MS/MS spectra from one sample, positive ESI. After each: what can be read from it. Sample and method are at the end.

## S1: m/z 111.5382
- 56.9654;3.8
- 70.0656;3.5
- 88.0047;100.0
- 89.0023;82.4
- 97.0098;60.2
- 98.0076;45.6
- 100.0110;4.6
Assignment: Not annotated. RT 8.2 min.

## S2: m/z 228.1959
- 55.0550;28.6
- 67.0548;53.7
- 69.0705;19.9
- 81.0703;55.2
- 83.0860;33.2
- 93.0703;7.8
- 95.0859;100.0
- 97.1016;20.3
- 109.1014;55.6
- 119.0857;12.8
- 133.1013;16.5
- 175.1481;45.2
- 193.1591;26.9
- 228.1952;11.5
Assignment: Ion formula C13H26NO2+; adduct and structure open. Confidence 1.00. RT 8.2 min.
Assigned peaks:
  55.0550 C4H7+
  67.0548 C5H7+
  69.0705 C5H9+
  81.0703 C6H9+
  83.0860 C6H11+
  93.0703 C7H9+
  95.0859 C7H11+
  97.1016 C7H13+
  109.1014 C8H13+
  119.0857 C9H11+
  133.1013 C10H13+ (loss of C3H13NO2)
  175.1481 C13H19+ (loss of 2 H2O + NH3)
  193.1591 C13H21O+ (loss of H2O + NH3)
  228.1952 C13H26NO2+ (precursor)

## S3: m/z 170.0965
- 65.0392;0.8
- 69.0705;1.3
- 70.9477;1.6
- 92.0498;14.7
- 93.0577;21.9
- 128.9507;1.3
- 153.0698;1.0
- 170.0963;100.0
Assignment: Ion formula C12H12N+; adduct and structure open. Likely class: Benzene and substituted derivatives. Confidence 1.00. RT 8.3 min.
Assigned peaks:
  92.0498 C6H6N+ (loss of C6H6)
  93.0577 C6H7N+•
  153.0698 C12H9+ (loss of NH3)
  170.0963 C12H12N+ (precursor)

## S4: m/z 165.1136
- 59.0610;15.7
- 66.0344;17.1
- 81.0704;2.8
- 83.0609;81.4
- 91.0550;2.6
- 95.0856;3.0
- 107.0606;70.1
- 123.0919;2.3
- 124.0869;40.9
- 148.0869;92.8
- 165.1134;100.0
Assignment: Ion formula C8H13N4+; adduct and structure open. Confidence 1.00. RT 8.3 min.
Assigned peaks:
  59.0610 C2H7N2+
  66.0344 C4H4N+ (loss of C4H9N3)
  83.0609 C4H7N2+ (loss of C4H6N2)
  107.0606 C6H7N2+ (loss of C2H6N2)
  124.0869 C6H10N3+ (loss of C2H3N)
  148.0869 C8H10N3+ (loss of NH3)
  165.1134 C8H13N4+ (precursor)

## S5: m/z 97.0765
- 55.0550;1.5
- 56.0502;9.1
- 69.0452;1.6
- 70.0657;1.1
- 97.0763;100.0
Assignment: Ion formula C5H9N2+; adduct and structure open. Likely class: Azoles. Confidence 1.00. RT 8.4 min.
Assigned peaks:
  55.0550 C4H7+ (loss of CH2N2)
  56.0502 C3H6N+ (loss of C2H3N)
  69.0452 C3H5N2+ (loss of C2H4)
  70.0657 C4H8N+ (loss of HCN)
  97.0763 C5H9N2+ (precursor)

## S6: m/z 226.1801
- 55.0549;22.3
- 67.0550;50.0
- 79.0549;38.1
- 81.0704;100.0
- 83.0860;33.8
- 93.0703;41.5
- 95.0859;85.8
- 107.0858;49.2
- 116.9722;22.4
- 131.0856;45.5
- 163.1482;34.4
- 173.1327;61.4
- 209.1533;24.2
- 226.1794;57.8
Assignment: Ion formula C13H24NO2+; adduct and structure open. Confidence 1.00. RT 8.4 min.
Assigned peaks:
  55.0549 C4H7+
  67.0550 C5H7+
  79.0549 C6H7+
  81.0704 C6H9+
  83.0860 C6H11+
  93.0703 C7H9+
  95.0859 C7H11+
  107.0858 C8H11+
  131.0856 C10H11+ (loss of C3H13NO2)
  163.1482 C12H19+ (loss of CH5NO2)
  173.1327 C13H17+ (loss of 2 H2O + NH3)
  209.1533 C13H21O2+ (loss of NH3)
  226.1794 C13H24NO2+ (precursor)

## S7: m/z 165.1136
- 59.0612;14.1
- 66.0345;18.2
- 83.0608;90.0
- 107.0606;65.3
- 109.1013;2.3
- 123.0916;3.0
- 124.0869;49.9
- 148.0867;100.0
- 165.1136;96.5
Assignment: Ion formula C8H13N4+; adduct and structure open. Confidence 1.00. RT 8.4 min.
Assigned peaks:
  59.0612 C2H7N2+
  66.0345 C4H4N+ (loss of C4H9N3)
  83.0608 C4H7N2+ (loss of C4H6N2)
  107.0606 C6H7N2+ (loss of C2H6N2)
  124.0869 C6H10N3+ (loss of C2H3N)
  148.0867 C8H10N3+ (loss of NH3)
  165.1136 C8H13N4+ (precursor)

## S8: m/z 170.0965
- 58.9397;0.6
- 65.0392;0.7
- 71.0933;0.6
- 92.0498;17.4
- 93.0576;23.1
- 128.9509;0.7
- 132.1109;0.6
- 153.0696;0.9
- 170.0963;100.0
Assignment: Ion formula C12H12N+; adduct and structure open. Likely class: Benzene and substituted derivatives. Confidence 1.00. RT 8.5 min.
Assigned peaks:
  92.0498 C6H6N+ (loss of C6H6)
  93.0576 C6H7N+•
  170.0963 C12H12N+ (precursor)

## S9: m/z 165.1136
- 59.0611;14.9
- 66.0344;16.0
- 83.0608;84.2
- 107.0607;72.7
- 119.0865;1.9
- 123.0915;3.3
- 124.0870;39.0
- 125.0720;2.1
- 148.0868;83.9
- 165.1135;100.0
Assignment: Ion formula C8H13N4+; adduct and structure open. Confidence 1.00. RT 8.6 min.
Assigned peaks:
  59.0611 C2H7N2+
  66.0344 C4H4N+ (loss of C4H9N3)
  83.0608 C4H7N2+ (loss of C4H6N2)
  107.0607 C6H7N2+ (loss of C2H6N2)
  124.0870 C6H10N3+ (loss of C2H3N)
  148.0868 C8H10N3+ (loss of NH3)
  165.1135 C8H13N4+ (precursor)

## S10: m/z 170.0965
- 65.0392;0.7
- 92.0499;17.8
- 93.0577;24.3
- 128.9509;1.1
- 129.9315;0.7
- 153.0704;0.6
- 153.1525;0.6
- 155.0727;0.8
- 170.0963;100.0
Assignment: Ion formula C12H12N+; adduct and structure open. Likely class: Benzene and substituted derivatives. Confidence 1.00. RT 8.6 min.
Assigned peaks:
  92.0499 C6H6N+ (loss of C6H6)
  93.0577 C6H7N+•
  170.0963 C12H12N+ (precursor)

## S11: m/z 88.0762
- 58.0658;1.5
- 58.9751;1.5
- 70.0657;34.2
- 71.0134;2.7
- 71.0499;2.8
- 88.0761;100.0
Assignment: Ion formula C4H10NO+; adduct and structure open. Confidence 0.91. RT 8.7 min.
Assigned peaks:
  58.0658 C3H8N+ (loss of CH2O)
  70.0657 C4H8N+ (loss of H2O)
  71.0499 C4H7O+ (loss of NH3)
  88.0761 C4H10NO+ (precursor)
Structure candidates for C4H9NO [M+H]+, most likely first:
  0.27 3-methylazetidin-2-ol, CC1CNC1O
  0.09 3-aminobut-3-en-2-ol, C=C(N)C(C)O
  0.07 (1-methylaziridin-2-yl)methanol, CN1CC1CO
  0.06 2-(1-Aziridinyl)ethanol, OCCN1CC1
  0.51 other

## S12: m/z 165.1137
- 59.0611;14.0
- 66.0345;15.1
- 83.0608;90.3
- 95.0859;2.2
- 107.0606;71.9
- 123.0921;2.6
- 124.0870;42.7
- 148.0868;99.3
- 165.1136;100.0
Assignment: Ion formula C8H13N4+; adduct and structure open. Confidence 1.00. RT 8.8 min.
Assigned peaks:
  59.0611 C2H7N2+
  66.0345 C4H4N+ (loss of C4H9N3)
  83.0608 C4H7N2+ (loss of C4H6N2)
  107.0606 C6H7N2+ (loss of C2H6N2)
  124.0870 C6H10N3+ (loss of C2H3N)
  148.0868 C8H10N3+ (loss of NH3)
  165.1136 C8H13N4+ (precursor)

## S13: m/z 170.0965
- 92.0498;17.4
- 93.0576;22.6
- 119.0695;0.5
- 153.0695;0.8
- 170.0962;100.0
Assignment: Ion formula C12H12N+; adduct and structure open. Likely class: Benzene and substituted derivatives. Confidence 1.00. RT 8.8 min.
Assigned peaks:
  92.0498 C6H6N+ (loss of C6H6)
  93.0576 C6H7N+•
  170.0962 C12H12N+ (precursor)

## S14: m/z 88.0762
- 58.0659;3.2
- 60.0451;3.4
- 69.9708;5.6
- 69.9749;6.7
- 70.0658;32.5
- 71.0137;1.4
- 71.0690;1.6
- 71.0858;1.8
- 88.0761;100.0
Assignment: Ion C4H10NO+, likely [M+H]+ of C4H9NO; structure open. Confidence 0.94. RT 8.9 min.
Assigned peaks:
  58.0659 C3H8N+ (loss of CH2O)
  60.0451 C2H6NO+ (loss of C2H4)
  70.0658 C4H8N+ (loss of H2O)
  88.0761 C4H10NO+ (precursor)
Structure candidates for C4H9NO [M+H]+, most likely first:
  0.41 Morpholine, C1COCCN1
  0.05 2-(1-Aziridinyl)ethanol, OCCN1CC1
  0.54 other

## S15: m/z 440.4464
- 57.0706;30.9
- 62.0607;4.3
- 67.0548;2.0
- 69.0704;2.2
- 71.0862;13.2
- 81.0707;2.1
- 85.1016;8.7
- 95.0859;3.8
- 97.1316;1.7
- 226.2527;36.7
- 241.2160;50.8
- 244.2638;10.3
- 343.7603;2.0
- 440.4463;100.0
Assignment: Ion C28H58NO2+, likely [M+H]+ of C28H57NO2; structure open. Likely class: Fatty Acyls. Confidence 0.99. RT 8.9 min.
Assigned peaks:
  57.0706 C4H9+
  62.0607 C2H8NO+
  69.0704 C5H9+
  71.0862 C5H11+
  81.0707 C6H9+
  85.1016 C6H13+
  95.0859 C7H11+
  226.2527 C15H32N+
  241.2160 C15H29O2+
  244.2638 C15H34NO+
  440.4463 C28H58NO2+ (precursor)

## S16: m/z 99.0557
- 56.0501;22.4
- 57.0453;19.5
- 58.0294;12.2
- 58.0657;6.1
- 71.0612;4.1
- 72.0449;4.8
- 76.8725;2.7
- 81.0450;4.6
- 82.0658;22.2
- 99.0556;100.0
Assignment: Ion formula C4H7N2O+; adduct and structure open. Confidence 1.00. RT 9.0 min.
Assigned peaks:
  56.0501 C3H6N+ (loss of HNCO)
  57.0453 C2H5N2+ (loss of C2H2O)
  58.0294 C2H4NO+ (loss of C2H3N)
  71.0612 C3H7N2+ (loss of CO)
  72.0449 C3H6NO+ (loss of HCN)
  81.0450 C4H5N2+ (loss of H2O)
  99.0556 C4H7N2O+ (precursor)

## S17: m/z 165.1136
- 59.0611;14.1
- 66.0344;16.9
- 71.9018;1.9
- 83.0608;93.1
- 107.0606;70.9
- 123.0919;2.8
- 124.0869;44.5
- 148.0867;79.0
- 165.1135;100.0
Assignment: Ion formula C8H13N4+; adduct and structure open. Confidence 1.00. RT 9.0 min.
Assigned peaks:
  59.0611 C2H7N2+
  66.0344 C4H4N+ (loss of C4H9N3)
  83.0608 C4H7N2+ (loss of C4H6N2)
  107.0606 C6H7N2+ (loss of C2H6N2)
  124.0869 C6H10N3+ (loss of C2H3N)
  148.0867 C8H10N3+ (loss of NH3)
  165.1135 C8H13N4+ (precursor)

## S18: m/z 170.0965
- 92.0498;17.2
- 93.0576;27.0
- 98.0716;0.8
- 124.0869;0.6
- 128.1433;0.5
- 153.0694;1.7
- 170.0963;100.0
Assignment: Ion formula C12H12N+; adduct and structure open. Likely class: Benzene and substituted derivatives. Confidence 1.00. RT 9.0 min.
Assigned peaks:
  92.0498 C6H6N+ (loss of C6H6)
  93.0576 C6H7N+•
  153.0694 C12H9+ (loss of NH3)
  170.0963 C12H12N+ (precursor)

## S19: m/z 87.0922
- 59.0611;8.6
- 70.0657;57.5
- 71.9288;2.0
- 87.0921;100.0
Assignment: Ion formula C4H11N2+; adduct and structure open. Confidence 0.99. RT 9.0 min.
Assigned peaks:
  59.0611 C2H7N2+ (loss of C2H4)
  70.0657 C4H8N+ (loss of NH3)
  87.0921 C4H11N2+ (precursor)

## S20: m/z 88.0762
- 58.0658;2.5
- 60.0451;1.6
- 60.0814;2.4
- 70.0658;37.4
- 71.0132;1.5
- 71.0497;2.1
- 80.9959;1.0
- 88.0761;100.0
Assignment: Ion C4H10NO+, likely [M+H]+ of C4H9NO; structure open. Confidence 0.80. RT 9.1 min.
Assigned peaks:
  58.0658 C3H8N+ (loss of CH2O)
  60.0451 C2H6NO+ (loss of C2H4)
  60.0814 C3H10N+ (loss of CO)
  70.0658 C4H8N+ (loss of H2O)
  71.0497 C4H7O+ (loss of NH3)
  88.0761 C4H10NO+ (precursor)
Structure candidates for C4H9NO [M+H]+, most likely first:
  0.06 2-methylazetidin-2-ol, CC1(O)CCN1
  0.05 3-aminobut-3-en-2-ol, C=C(N)C(C)O
  0.03 1-imino-2-methylpropan-2-ol, CC(C)(O)C=N
  0.86 other

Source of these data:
Acquired on: Q Exactive Plus
Method: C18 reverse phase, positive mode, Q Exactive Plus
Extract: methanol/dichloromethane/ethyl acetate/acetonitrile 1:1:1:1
Material: backyard soil
Setting: city: Oklahoma City
State: OK
Title: Universtiy of Oklahoma USA soils 2019
